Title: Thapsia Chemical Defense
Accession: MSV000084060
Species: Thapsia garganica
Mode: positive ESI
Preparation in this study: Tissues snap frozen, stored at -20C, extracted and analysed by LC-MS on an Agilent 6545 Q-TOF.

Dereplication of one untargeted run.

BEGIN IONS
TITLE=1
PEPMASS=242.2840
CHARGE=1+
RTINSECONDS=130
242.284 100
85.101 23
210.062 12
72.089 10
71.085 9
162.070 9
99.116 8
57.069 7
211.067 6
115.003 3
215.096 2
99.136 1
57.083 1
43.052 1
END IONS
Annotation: The ion is C16H36N+. Class: Organonitrogen compounds.
Fragment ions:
- 242.284 = C16H36N+ precursor
- 99.116 = C7H15+
- 85.101 = C6H13+
- 71.085 = C5H11+
- 57.069 = C4H9+

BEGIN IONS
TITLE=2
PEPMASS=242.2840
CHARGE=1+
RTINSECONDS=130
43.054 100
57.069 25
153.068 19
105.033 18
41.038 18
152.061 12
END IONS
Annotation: The ion is C16H36N+. Class: Organonitrogen compounds.
Fragment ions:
- 57.069 = C4H9+
- 43.054 = C3H7+
- 41.038 = C3H5+

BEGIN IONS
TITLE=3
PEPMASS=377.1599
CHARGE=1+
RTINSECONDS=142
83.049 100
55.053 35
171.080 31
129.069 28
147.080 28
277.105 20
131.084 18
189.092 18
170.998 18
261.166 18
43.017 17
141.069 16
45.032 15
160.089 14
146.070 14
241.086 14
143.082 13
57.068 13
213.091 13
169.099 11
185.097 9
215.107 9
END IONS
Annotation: C20H25O7+; most likely C20H24O7 as [M+H]+. No structure assigned.
Fragment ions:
- 277.105 = C15H17O5+
- 241.086 = C15H13O3+
- 215.107 = C14H15O2+
- 213.091 = C14H13O2+
- 189.092 = C12H13O2+
- 185.097 = C13H13O+
- 171.080 = C12H11O+
- 147.080 = C10H11O+
- 141.069 = C11H9+
- 131.084 = C10H11+
- 129.069 = C10H9+
- 83.049 = C5H7O+
- 55.053 = C4H7+
- 43.017 = C2H3O+

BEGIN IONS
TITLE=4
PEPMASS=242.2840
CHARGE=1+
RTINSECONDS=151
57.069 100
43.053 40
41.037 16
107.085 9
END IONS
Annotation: The ion is C16H36N+. Class: Organonitrogen compounds.
Fragment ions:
- 57.069 = C4H9+
- 43.053 = C3H7+

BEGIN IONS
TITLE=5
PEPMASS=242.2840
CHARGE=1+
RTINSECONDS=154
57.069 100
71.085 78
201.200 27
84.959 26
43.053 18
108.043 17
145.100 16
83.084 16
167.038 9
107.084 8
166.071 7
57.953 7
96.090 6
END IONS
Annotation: The ion is C16H36N+.
Fragment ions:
- 71.085 = C5H11+
- 57.069 = C4H9+
- 43.053 = C3H7+

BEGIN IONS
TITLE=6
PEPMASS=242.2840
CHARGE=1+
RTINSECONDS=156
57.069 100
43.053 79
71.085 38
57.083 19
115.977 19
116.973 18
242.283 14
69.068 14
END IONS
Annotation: The ion is C16H36N+. Class: Organonitrogen compounds.
Fragment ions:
- 242.283 = C16H36N+ precursor
- 71.085 = C5H11+
- 57.069 = C4H9+
- 43.053 = C3H7+

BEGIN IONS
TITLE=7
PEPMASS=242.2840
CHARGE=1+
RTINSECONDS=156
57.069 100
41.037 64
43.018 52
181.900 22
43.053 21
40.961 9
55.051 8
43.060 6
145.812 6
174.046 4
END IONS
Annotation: The ion is C16H36N+. Class: Organonitrogen compounds.
Fragment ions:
- 57.069 = C4H9+
- 41.037 = C3H5+

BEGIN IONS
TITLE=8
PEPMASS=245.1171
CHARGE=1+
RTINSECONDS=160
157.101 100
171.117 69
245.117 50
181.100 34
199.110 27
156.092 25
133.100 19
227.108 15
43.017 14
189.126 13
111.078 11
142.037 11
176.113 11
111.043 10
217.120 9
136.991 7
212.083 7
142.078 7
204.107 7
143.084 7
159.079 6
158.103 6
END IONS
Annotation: The ion is C15H17O3+.
Fragment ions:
- 245.117 = C15H17O3+ precursor
- 217.120 = C14H17O2+ (loss of CO)
- 199.110 = C14H15O+ (loss of CH2O2)
- 189.126 = C13H17O+ (loss of C2O2)
- 181.100 = C14H13+ (loss of CH2O2 + H2O)
- 171.117 = C13H15+ (loss of C2H2O3)
- 159.079 = C11H11O+ (loss of C4H6O2)
- 157.101 = C12H13+ (loss of C3H4O3)
- 156.092 = C12H12+•
- 143.084 = C11H11+
- 133.100 = C10H13+
- 111.043 = C6H7O2+
- 43.017 = C2H3O+

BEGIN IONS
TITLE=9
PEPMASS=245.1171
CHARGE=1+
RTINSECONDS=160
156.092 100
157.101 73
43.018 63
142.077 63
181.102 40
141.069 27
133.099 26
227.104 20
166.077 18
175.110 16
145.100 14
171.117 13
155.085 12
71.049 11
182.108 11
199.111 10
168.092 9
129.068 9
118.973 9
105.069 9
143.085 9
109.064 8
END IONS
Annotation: The ion is C15H17O3+.
Fragment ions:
- 199.111 = C14H15O+ (loss of CH2O2)
- 182.108 = C14H14+•
- 181.102 = C14H13+ (loss of CH2O2 + H2O)
- 175.110 = C12H15O+ (loss of C3H2O2)
- 171.117 = C13H15+ (loss of C2H2O3)
- 166.077 = C13H10+•
- 157.101 = C12H13+ (loss of C3H4O3)
- 156.092 = C12H12+•
- 155.085 = C12H11+ (loss of C3H6O3)
- 145.100 = C11H13+
- 143.085 = C11H11+
- 142.077 = C11H10+•
- 141.069 = C11H9+
- 109.064 = C7H9O+
- 105.069 = C8H9+
- 71.049 = C4H7O+
- 43.018 = C2H3O+

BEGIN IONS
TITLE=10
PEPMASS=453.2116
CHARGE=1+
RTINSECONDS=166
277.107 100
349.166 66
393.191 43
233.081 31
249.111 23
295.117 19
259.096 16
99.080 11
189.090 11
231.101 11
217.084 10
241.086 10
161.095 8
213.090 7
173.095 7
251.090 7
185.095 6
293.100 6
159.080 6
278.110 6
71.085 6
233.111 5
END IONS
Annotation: C23H33O9+; most likely C23H32O9 as [M+H]+. No structure assigned.
Fragment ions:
- 393.191 = C21H29O7+ (loss of C2H4O2)
- 349.166 = C19H25O6+
- 295.117 = C15H19O6+
- 293.100 = C15H17O6+
- 277.107 = C15H17O5+
- 259.096 = C15H15O4+
- 251.090 = C13H15O5+
- 249.111 = C14H17O4+
- 241.086 = C15H13O3+
- 233.081 = C13H13O4+
- 231.101 = C14H15O3+
- 217.084 = C13H13O3+
- 213.090 = C14H13O2+
- 189.090 = C12H13O2+
- 185.095 = C13H13O+
- 173.095 = C12H13O+
- 161.095 = C11H13O+
- 159.080 = C11H11O+
- 99.080 = C6H11O+
- 71.085 = C5H11+

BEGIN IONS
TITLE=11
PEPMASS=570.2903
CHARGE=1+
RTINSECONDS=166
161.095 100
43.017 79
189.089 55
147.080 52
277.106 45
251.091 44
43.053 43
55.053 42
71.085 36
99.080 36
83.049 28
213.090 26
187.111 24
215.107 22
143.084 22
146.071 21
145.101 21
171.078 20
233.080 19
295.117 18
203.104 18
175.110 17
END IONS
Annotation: C28H44NO11+; most likely C28H40O11 as [M+NH4]+. No structure assigned.
Candidates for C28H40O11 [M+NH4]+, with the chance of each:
- CC=C(C)C(=O)OC1C(C)=C2C(C1OC(=O)CCCCC)C(C)(OC(C)=O)CC(O)C1(O)C2OC(=O)C1(C)O (0.22)
- other (0.78)
Fragment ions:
- 295.117 = C15H19O6+
- 277.106 = C15H17O5+
- 251.091 = C13H15O5+
- 233.080 = C13H13O4+
- 215.107 = C14H15O2+
- 213.090 = C14H13O2+
- 187.111 = C13H15O+
- 161.095 = C11H13O+
- 147.080 = C10H11O+
- 146.071 = C10H10O+•
- 145.101 = C11H13+
- 143.084 = C11H11+
- 99.080 = C6H11O+
- 83.049 = C5H7O+
- 71.085 = C5H11+
- 55.053 = C4H7+
- 43.053 = C3H7+
- 43.017 = C2H3O+

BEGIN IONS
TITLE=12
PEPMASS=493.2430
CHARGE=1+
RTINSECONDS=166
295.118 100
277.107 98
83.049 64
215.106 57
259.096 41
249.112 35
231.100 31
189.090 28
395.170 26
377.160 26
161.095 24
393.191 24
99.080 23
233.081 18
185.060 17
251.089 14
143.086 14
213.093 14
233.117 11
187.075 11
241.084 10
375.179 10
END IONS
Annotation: C26H37O9+; most likely C26H36O9 as [M+H]+. No structure assigned.
Fragment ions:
- 395.170 = C20H27O8+ (loss of C6H10O)
- 393.191 = C21H29O7+
- 377.160 = C20H25O7+
- 375.179 = C21H27O6+
- 295.118 = C15H19O6+
- 277.107 = C15H17O5+
- 259.096 = C15H15O4+
- 251.089 = C13H15O5+
- 249.112 = C14H17O4+
- 241.084 = C15H13O3+
- 233.117 = C14H17O3+
- 233.081 = C13H13O4+
- 231.100 = C14H15O3+
- 215.106 = C14H15O2+
- 189.090 = C12H13O2+
- 187.075 = C12H11O2+
- 185.060 = C12H9O2+
- 161.095 = C11H13O+
- 143.086 = C11H11+
- 99.080 = C6H11O+
- 83.049 = C5H7O+

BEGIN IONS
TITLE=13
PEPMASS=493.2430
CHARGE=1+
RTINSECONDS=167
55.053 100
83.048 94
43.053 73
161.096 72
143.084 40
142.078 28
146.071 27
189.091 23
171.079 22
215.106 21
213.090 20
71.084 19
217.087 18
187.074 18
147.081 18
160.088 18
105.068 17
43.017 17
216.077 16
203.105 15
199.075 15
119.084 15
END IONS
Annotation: The ion is C26H37O9+.
Fragment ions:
- 217.087 = C13H13O3+
- 216.077 = C13H12O3+•
- 215.106 = C14H15O2+
- 213.090 = C14H13O2+
- 203.105 = C13H15O2+
- 199.075 = C13H11O2+
- 189.091 = C12H13O2+
- 187.074 = C12H11O2+
- 171.079 = C12H11O+
- 161.096 = C11H13O+
- 160.088 = C11H12O+•
- 147.081 = C10H11O+
- 146.071 = C10H10O+•
- 143.084 = C11H11+
- 142.078 = C11H10+•
- 119.084 = C9H11+
- 83.048 = C5H7O+
- 71.084 = C5H11+
- 55.053 = C4H7+
- 43.053 = C3H7+
- 43.017 = C2H3O+

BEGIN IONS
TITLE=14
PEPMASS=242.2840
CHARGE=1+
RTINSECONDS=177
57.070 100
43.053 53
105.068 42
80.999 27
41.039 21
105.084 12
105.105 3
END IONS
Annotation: The ion is C16H36N+. Class: Organonitrogen compounds.
Fragment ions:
- 57.070 = C4H9+
- 43.053 = C3H7+
- 41.039 = C3H5+

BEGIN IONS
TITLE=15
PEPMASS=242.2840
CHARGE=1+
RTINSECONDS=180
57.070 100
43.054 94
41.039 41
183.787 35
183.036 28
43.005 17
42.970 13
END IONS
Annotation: The ion is C16H36N+. Class: Organonitrogen compounds.
Fragment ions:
- 57.070 = C4H9+
- 43.054 = C3H7+
- 41.039 = C3H5+

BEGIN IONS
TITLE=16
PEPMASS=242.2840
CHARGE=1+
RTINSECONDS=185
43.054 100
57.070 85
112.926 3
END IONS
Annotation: The ion is C16H36N+. Class: Organonitrogen compounds.
Fragment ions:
- 57.070 = C4H9+
- 43.054 = C3H7+

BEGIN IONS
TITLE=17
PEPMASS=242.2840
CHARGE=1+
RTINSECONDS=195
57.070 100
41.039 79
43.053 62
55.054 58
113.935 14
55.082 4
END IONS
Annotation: The ion is C16H36N+. Class: Organonitrogen compounds.
Fragment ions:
- 57.070 = C4H9+
- 55.054 = C4H7+
- 43.053 = C3H7+
- 41.039 = C3H5+

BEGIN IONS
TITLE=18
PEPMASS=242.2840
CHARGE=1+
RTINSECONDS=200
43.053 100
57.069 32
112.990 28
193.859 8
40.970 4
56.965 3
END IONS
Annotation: The ion is C16H36N+.
Fragment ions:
- 57.069 = C4H9+
- 43.053 = C3H7+

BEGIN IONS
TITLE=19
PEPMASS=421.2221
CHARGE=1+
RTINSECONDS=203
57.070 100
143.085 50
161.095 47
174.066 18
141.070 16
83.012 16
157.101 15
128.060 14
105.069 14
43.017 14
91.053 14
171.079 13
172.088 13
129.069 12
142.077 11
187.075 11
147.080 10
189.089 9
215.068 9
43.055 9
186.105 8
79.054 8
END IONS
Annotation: The ion is C23H33O7+. Possibly formed in the source.
Fragment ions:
- 189.089 = C12H13O2+
- 187.075 = C12H11O2+
- 174.066 = C11H10O2+•
- 172.088 = C12H12O+•
- 171.079 = C12H11O+
- 161.095 = C11H13O+
- 157.101 = C12H13+
- 147.080 = C10H11O+
- 143.085 = C11H11+
- 142.077 = C11H10+•
- 141.070 = C11H9+
- 129.069 = C10H9+
- 105.069 = C8H9+
- 91.053 = C7H7+
- 83.012 = C4H3O2+
- 79.054 = C6H7+
- 57.070 = C4H9+
- 43.055 = C3H7+
- 43.017 = C2H3O+

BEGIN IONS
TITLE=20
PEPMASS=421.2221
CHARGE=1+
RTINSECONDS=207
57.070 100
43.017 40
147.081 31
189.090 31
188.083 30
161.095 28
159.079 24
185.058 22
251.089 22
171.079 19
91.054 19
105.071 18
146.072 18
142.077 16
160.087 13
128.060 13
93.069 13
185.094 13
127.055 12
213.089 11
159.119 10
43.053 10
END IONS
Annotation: The ion is C23H33O7+. Possibly formed in the source.
Fragment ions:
- 251.089 = C13H15O5+
- 213.089 = C14H13O2+
- 189.090 = C12H13O2+
- 188.083 = C12H12O2+•
- 185.094 = C13H13O+
- 171.079 = C12H11O+
- 161.095 = C11H13O+
- 160.087 = C11H12O+•
- 159.079 = C11H11O+
- 147.081 = C10H11O+
- 146.072 = C10H10O+•
- 142.077 = C11H10+•
- 127.055 = C10H7+
- 105.071 = C8H9+
- 93.069 = C7H9+
- 91.054 = C7H7+
- 57.070 = C4H9+
- 43.017 = C2H3O+

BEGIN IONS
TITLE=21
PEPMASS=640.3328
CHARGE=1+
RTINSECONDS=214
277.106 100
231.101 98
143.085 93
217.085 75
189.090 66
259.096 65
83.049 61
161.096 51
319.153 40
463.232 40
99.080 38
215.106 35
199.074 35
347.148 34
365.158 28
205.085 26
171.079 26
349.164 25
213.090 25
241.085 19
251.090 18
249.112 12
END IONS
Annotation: C32H50NO12+; most likely C32H46O12 as [M+NH4]+. No structure assigned. Class: Carboxylic acids and derivatives.
Candidates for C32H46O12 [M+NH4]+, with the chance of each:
- thapsigargicin, CC=C(C)C(=O)OC1C(C)=C2C(C1OC(=O)CCCCC)C(C)(OC(C)=O)CC(OC(=O)CCC)C1(O)C2OC(=O)C1(C)O (0.43)
- CC=C(C)C(=O)OC1C(C)=C2C(C1OC(=O)CCCC)C(C)(OC(C)=O)CC(OC(=O)C(C)CC)C1(O)C2OC(=O)C1(C)O (0.07)
- other (0.50)
Fragment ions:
- 463.232 = C25H35O8+
- 365.158 = C19H25O7+
- 349.164 = C19H25O6+
- 347.148 = C19H23O6+
- 319.153 = C18H23O5+
- 277.106 = C15H17O5+
- 259.096 = C15H15O4+
- 251.090 = C13H15O5+
- 249.112 = C14H17O4+
- 241.085 = C15H13O3+
- 231.101 = C14H15O3+
- 217.085 = C13H13O3+
- 215.106 = C14H15O2+
- 213.090 = C14H13O2+
- 205.085 = C12H13O3+
- 199.074 = C13H11O2+
- 189.090 = C12H13O2+
- 171.079 = C12H11O+
- 161.096 = C11H13O+
- 143.085 = C11H11+
- 99.080 = C6H11O+
- 83.049 = C5H7O+

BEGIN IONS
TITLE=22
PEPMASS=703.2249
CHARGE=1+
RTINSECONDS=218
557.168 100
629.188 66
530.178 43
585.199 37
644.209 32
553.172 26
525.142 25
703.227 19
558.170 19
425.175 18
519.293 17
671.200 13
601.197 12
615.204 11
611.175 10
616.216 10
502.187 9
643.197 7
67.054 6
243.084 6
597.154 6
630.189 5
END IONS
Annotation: Ion C37H43BrF3O5+; neutral C37H42BrF3O5, RDBE 15; structure open.
Fragment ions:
- 703.227 = C37H43BrF3O5+ precursor
- 671.200 = C36H39BrF3O4+ (loss of CH4O)
- 644.209 = C35H40BrF3O3+•
- 643.197 = C35H39BrF3O3+ (loss of C2H4O2)
- 597.154 = C36H32BrF2O+
- 519.293 = C30H41F2O5+
- 425.175 = C25H26FO5+
- 67.054 = C5H7+

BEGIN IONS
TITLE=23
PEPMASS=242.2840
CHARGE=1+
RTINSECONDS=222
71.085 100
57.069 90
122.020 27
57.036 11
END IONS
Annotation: The ion is C16H36N+. Class: Organonitrogen compounds.
Fragment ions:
- 71.085 = C5H11+
- 57.069 = C4H9+

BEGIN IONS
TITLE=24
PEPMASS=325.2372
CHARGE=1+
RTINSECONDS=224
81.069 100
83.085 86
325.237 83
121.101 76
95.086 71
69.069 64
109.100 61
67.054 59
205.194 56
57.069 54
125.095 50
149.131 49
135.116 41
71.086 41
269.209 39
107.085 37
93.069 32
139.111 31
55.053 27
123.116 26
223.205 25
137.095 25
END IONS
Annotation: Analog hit: MG 16:1 | [M+H-H2O]+ | delta +13.9793 | +O -H2. That gives C19H33O4+. Suggests CH2 oxidized to a carbonyl. Treat the relationship as a lead only.
Fragment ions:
- 325.237 = C19H33O4+ precursor
- 149.131 = C11H17+
- 139.111 = C9H15O+
- 137.095 = C9H13O+
- 135.116 = C10H15+
- 125.095 = C8H13O+
- 123.116 = C9H15+
- 121.101 = C9H13+
- 109.100 = C8H13+
- 107.085 = C8H11+
- 95.086 = C7H11+
- 93.069 = C7H9+
- 83.085 = C6H11+
- 81.069 = C6H9+
- 71.086 = C5H11+
- 69.069 = C5H9+
- 67.054 = C5H7+
- 57.069 = C4H9+
- 55.053 = C4H7+

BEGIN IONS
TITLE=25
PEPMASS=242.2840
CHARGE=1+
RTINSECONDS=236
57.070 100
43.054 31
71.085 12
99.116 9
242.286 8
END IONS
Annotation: The ion is C16H36N+. Class: Organonitrogen compounds.
Fragment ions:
- 242.286 = C16H36N+ precursor
- 99.116 = C7H15+
- 71.085 = C5H11+
- 57.070 = C4H9+
- 43.054 = C3H7+
